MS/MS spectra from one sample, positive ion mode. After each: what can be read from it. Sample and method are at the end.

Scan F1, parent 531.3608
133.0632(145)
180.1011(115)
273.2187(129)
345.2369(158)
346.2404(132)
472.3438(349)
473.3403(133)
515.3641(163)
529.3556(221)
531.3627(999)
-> Unknown. Eluted at 410 s.

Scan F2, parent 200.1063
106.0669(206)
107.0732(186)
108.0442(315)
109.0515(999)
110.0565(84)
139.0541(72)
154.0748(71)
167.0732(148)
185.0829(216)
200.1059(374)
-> Likely formula C13H13NO ([M+H]+, ion C13H14NO+). Class: Benzene and substituted derivatives. (p = 0.94). Eluted at 412 s.
Peak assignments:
m/z 107.0732 C7H9N+•
m/z 108.0442 C6H6NO+
m/z 109.0515 C6H7NO+•
m/z 139.0541 C11H7+
m/z 167.0732 C12H9N+•
m/z 185.0829 C12H11NO+•
m/z 200.1059 C13H14NO+ (precursor)

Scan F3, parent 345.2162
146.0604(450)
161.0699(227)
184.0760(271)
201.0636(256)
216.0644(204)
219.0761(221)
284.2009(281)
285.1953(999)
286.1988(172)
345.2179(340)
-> Likely formula C20H28N2O3 ([M+H]+, ion C20H29N2O3+). (p = 0.80). Eluted at 433 s.
Peak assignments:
m/z 146.0604 C9H8NO+
m/z 161.0699 C9H9N2O+
m/z 184.0760 C12H10NO+
m/z 216.0644 C12H10NO3+
m/z 219.0761 C11H11N2O3+
m/z 284.2009 C19H26NO+
m/z 285.1953 C18H25N2O+
m/z 345.2179 C20H29N2O3+ (precursor)

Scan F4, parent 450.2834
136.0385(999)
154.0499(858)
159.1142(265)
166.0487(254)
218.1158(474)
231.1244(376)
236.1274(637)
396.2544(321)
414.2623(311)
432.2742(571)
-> The ion is C25H40NO6+. (p = 0.93). Eluted at 456 s.
Peak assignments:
m/z 136.0385 C7H6NO2+
m/z 154.0499 C7H8NO3+
m/z 166.0487 C8H8NO3+
m/z 218.1158 C13H16NO2+
m/z 231.1244 C14H17NO2+•
m/z 236.1274 C13H18NO3+
m/z 414.2623 C25H36NO4+
m/z 432.2742 C25H38NO5+

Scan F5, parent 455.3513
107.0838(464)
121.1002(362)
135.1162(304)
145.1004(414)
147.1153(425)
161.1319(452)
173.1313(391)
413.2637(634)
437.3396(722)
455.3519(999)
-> The ion is C30H47O3+. (p = 1.00). Eluted at 472 s.
Peak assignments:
m/z 121.1002 C9H13+
m/z 135.1162 C10H15+
m/z 145.1004 C11H13+
m/z 147.1153 C11H15+
m/z 161.1319 C12H17+
m/z 173.1313 C13H17+
m/z 437.3396 C30H45O2+
m/z 455.3519 C30H47O3+ (precursor)

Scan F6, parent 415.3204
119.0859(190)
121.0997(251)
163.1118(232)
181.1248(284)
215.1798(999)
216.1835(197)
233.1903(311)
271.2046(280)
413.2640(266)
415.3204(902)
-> The ion is C27H43O3+. (p = 1.00). Eluted at 475 s.
Peak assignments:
m/z 119.0859 C9H11+
m/z 163.1118 C11H15O+
m/z 215.1798 C16H23+
m/z 233.1903 C16H25O+
m/z 271.2046 C19H27O+
m/z 415.3204 C27H43O3+ (precursor)

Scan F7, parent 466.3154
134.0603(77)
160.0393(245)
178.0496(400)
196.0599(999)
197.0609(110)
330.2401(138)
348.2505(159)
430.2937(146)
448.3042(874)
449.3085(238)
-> The ion is C26H44NO6+. (p = 1.00). Eluted at 477 s.
Peak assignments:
m/z 134.0603 C8H8NO+
m/z 160.0393 C9H6NO2+
m/z 178.0496 C9H8NO3+
m/z 196.0599 C9H10NO4+
m/z 330.2401 C21H32NO2+
m/z 348.2505 C21H34NO3+
m/z 430.2937 C26H40NO4+
m/z 448.3042 C26H42NO5+

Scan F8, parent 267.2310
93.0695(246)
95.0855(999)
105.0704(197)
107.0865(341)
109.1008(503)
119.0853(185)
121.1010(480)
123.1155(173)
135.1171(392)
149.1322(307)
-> The ion is C17H31O2+. (p = 1.00). Eluted at 479 s.
Peak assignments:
m/z 93.0695 C7H9+
m/z 95.0855 C7H11+
m/z 105.0704 C8H9+
m/z 109.1008 C8H13+
m/z 119.0853 C9H11+
m/z 121.1010 C9H13+
m/z 123.1155 C9H15+
m/z 135.1171 C10H15+
m/z 149.1322 C11H17+

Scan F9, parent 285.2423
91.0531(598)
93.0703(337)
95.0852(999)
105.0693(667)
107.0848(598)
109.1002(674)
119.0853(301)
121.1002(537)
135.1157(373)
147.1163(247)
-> The ion is C17H33O3+. (p = 0.99). Eluted at 481 s.
Peak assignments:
m/z 91.0531 C7H7+
m/z 93.0703 C7H9+
m/z 95.0852 C7H11+
m/z 105.0693 C8H9+
m/z 107.0848 C8H11+
m/z 109.1002 C8H13+
m/z 119.0853 C9H11+
m/z 121.1002 C9H13+
m/z 135.1157 C10H15+
m/z 147.1163 C11H15+

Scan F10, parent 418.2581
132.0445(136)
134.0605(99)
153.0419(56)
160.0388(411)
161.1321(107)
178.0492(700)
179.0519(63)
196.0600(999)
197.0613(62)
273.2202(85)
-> No annotation. Eluted at 489 s.

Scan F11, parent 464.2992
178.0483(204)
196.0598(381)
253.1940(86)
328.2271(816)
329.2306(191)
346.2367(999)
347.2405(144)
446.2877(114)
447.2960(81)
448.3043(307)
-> Tentative composition C26H42NO6+. (p = 0.67). Eluted at 493 s.
Peak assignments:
m/z 178.0483 C9H8NO3+
m/z 196.0598 C9H10NO4+
m/z 253.1940 C19H25+
m/z 328.2271 C21H30NO2+
m/z 346.2367 C21H32NO3+
m/z 446.2877 C26H40NO5+

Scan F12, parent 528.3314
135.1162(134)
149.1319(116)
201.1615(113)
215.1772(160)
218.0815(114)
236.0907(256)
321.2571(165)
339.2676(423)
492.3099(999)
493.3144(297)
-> The ion is C31H46NO6+. Class: Steroids and steroid derivatives. (p = 0.98). Eluted at 521 s.
Peak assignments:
m/z 135.1162 C10H15+
m/z 149.1319 C11H17+
m/z 218.0815 C12H12NO3+
m/z 236.0907 C12H14NO4+
m/z 321.2571 C24H33+
m/z 339.2676 C24H35O+
m/z 492.3099 C31H42NO4+

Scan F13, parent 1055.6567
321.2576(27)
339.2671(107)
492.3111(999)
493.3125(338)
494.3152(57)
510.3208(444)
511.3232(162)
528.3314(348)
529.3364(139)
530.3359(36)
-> The ion is C62H91N2O12+. (p = 0.92). Eluted at 524 s.
Peak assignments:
m/z 339.2671 C24H35O+
m/z 492.3111 C31H42NO4+
m/z 510.3208 C31H44NO5+

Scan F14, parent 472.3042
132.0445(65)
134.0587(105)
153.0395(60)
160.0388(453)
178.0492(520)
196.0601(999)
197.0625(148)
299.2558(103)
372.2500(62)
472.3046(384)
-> Not annotated. Eluted at 535 s.

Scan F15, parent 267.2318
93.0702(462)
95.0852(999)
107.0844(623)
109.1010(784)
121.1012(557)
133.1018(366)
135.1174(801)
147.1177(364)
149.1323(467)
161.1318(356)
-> The ion is C17H31O2+. (p = 1.00). Eluted at 540 s.
Peak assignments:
m/z 93.0702 C7H9+
m/z 95.0852 C7H11+
m/z 107.0844 C8H11+
m/z 109.1010 C8H13+
m/z 121.1012 C9H13+
m/z 149.1323 C11H17+

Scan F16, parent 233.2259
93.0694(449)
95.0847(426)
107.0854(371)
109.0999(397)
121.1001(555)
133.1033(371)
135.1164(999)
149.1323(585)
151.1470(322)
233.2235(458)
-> The ion is C17H29+. (p = 0.93). Eluted at 542 s.
Peak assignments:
m/z 93.0694 C7H9+
m/z 95.0847 C7H11+
m/z 107.0854 C8H11+
m/z 109.0999 C8H13+
m/z 121.1001 C9H13+
m/z 135.1164 C10H15+
m/z 149.1323 C11H17+
m/z 151.1470 C11H19+
m/z 233.2235 C17H29+ (precursor)

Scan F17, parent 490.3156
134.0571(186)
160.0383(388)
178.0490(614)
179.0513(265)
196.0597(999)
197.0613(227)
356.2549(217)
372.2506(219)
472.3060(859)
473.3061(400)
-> Formula only (level 4): ion C28H44NO6+; adduct uncertain. Eluted at 554 s.
Peak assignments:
m/z 160.0383 C9H6NO2+
m/z 178.0490 C9H8NO3+
m/z 196.0597 C9H10NO4+
m/z 372.2506 C23H34NO3+
m/z 472.3060 C28H42NO5+

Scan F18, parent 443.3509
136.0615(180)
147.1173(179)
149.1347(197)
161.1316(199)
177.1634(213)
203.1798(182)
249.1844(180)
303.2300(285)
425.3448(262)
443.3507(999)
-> The ion is C29H47O3+. (p = 0.99). Eluted at 557 s.
Peak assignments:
m/z 147.1173 C11H15+
m/z 161.1316 C12H17+
m/z 177.1634 C13H21+
m/z 203.1798 C15H23+
m/z 249.1844 C16H25O2+
m/z 303.2300 C20H31O2+
m/z 443.3507 C29H47O3+ (precursor)

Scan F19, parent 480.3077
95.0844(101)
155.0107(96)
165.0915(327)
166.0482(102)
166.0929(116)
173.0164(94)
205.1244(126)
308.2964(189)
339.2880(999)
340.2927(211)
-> [M+H]+ of LPE 18:1, C23H46NO7P (rule-based lipid annotation). Eluted at 559 s.
Peak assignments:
m/z 95.0844 C7H11+
m/z 155.0107 C3H8O5P+
m/z 339.2880 C21H39O3+

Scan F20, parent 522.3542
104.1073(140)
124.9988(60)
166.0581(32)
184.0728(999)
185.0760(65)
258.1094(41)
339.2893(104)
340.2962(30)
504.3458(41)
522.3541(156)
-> [M+H]+ of LPC 18:1, C26H52NO7P (rule-based lipid annotation). Eluted at 564 s.
Peak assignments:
m/z 104.1073 C5H14NO+
m/z 124.9988 C2H6O4P+
m/z 184.0728 C5H15NO4P+
m/z 258.1094 C8H21NO6P+
m/z 339.2893 C21H39O3+
m/z 504.3458 C26H51NO6P+
m/z 522.3541 C26H53NO7P+ (precursor)

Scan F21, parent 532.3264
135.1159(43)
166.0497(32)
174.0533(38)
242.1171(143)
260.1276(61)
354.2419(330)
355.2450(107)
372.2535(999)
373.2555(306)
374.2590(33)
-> Ion C30H46NO7+; neutral C30H45NO7, RDBE 9; structure open. Eluted at 574 s.
Peak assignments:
m/z 135.1159 C10H15+
m/z 242.1171 C15H16NO2+
m/z 260.1276 C15H18NO3+
m/z 354.2419 C23H32NO2+
m/z 372.2535 C23H34NO3+

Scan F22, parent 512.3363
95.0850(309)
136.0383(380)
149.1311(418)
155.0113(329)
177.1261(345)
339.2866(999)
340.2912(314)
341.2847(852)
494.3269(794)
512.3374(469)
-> The ion is C31H46NO5+. (p = 0.91). Eluted at 590 s.
Peak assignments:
m/z 95.0850 C7H11+
m/z 136.0383 C7H6NO2+
m/z 149.1311 C11H17+
m/z 177.1261 C12H17O+
m/z 339.2866 C21H39O3+
m/z 494.3269 C31H44NO4+
m/z 512.3374 C31H46NO5+ (precursor)

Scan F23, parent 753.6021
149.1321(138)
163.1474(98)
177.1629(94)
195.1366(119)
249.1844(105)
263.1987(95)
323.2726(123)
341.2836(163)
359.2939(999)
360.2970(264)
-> The ion is C48H81O6+. Class: Steroids and steroid derivatives. (p = 1.00). Eluted at 595 s.
Peak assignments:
m/z 149.1321 C11H17+
m/z 163.1474 C12H19+
m/z 177.1629 C13H21+
m/z 195.1366 C12H19O2+
m/z 249.1844 C16H25O2+
m/z 263.1987 C17H27O2+
m/z 323.2726 C24H35+
m/z 341.2836 C24H37O+
m/z 359.2939 C24H39O2+

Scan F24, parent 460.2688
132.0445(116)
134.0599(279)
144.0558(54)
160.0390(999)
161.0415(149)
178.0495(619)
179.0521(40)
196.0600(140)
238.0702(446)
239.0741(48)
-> No annotation. Eluted at 598 s.

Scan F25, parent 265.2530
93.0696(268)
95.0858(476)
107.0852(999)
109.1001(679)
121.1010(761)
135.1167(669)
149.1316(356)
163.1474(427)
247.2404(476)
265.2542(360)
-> Tentative composition C18H33O+. (p = 0.80). Eluted at 618 s.
Peak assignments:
m/z 93.0696 C7H9+
m/z 95.0858 C7H11+
m/z 107.0852 C8H11+
m/z 109.1001 C8H13+
m/z 121.1010 C9H13+
m/z 135.1167 C10H15+
m/z 149.1316 C11H17+
m/z 163.1474 C12H19+
m/z 247.2404 C18H31+
m/z 265.2542 C18H33O+ (precursor)

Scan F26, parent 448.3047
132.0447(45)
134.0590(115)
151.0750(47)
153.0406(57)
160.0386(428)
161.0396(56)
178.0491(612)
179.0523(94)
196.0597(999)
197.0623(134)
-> The ion is C26H42NO5+. (p = 0.98). Eluted at 622 s.
Peak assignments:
m/z 132.0447 C8H6NO+
m/z 134.0590 C8H8NO+
m/z 151.0750 C9H11O2+
m/z 160.0386 C9H6NO2+
m/z 178.0491 C9H8NO3+
m/z 196.0597 C9H10NO4+

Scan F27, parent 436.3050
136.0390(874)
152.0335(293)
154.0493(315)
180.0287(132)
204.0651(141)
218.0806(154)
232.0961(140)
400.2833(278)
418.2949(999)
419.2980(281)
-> The ion is C25H42NO5+. Class: Benzene and substituted derivatives. (p = 1.00). Eluted at 623 s.
Peak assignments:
m/z 136.0390 C7H6NO2+
m/z 152.0335 C7H6NO3+
m/z 154.0493 C7H8NO3+
m/z 180.0287 C8H6NO4+
m/z 204.0651 C11H10NO3+
m/z 218.0806 C12H12NO3+
m/z 232.0961 C13H14NO3+
m/z 400.2833 C25H38NO3+
m/z 418.2949 C25H40NO4+

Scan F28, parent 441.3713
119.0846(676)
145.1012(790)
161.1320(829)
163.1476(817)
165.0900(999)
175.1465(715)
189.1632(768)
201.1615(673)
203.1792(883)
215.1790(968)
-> The ion is C30H49O2+. Class: Prenol lipids. (p = 1.00). Eluted at 628 s.
Peak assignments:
m/z 119.0846 C9H11+
m/z 145.1012 C11H13+
m/z 161.1320 C12H17+
m/z 163.1476 C12H19+
m/z 165.0900 C10H13O2+
m/z 189.1632 C14H21+
m/z 203.1792 C15H23+
m/z 215.1790 C16H23+

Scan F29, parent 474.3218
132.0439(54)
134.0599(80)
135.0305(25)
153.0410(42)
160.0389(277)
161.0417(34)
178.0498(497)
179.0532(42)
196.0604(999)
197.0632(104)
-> Unknown. Eluted at 634 s.

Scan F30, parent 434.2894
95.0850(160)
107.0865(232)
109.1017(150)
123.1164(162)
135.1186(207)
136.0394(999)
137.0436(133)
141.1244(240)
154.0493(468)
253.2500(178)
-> The ion is C25H40NO5+. (p = 0.98). Eluted at 641 s.
Peak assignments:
m/z 95.0850 C7H11+
m/z 109.1017 C8H13+
m/z 123.1164 C9H15+
m/z 154.0493 C7H8NO3+

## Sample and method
Listed for the study as a whole: Homo sapiens, Rattus norvegicus
MS platform: maXis
Preparation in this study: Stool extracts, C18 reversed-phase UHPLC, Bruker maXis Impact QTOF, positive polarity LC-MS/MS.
This injection: material: stool; method: C18 RP-UHPLC, positive mode, Bruker maXis Impact
Dataset: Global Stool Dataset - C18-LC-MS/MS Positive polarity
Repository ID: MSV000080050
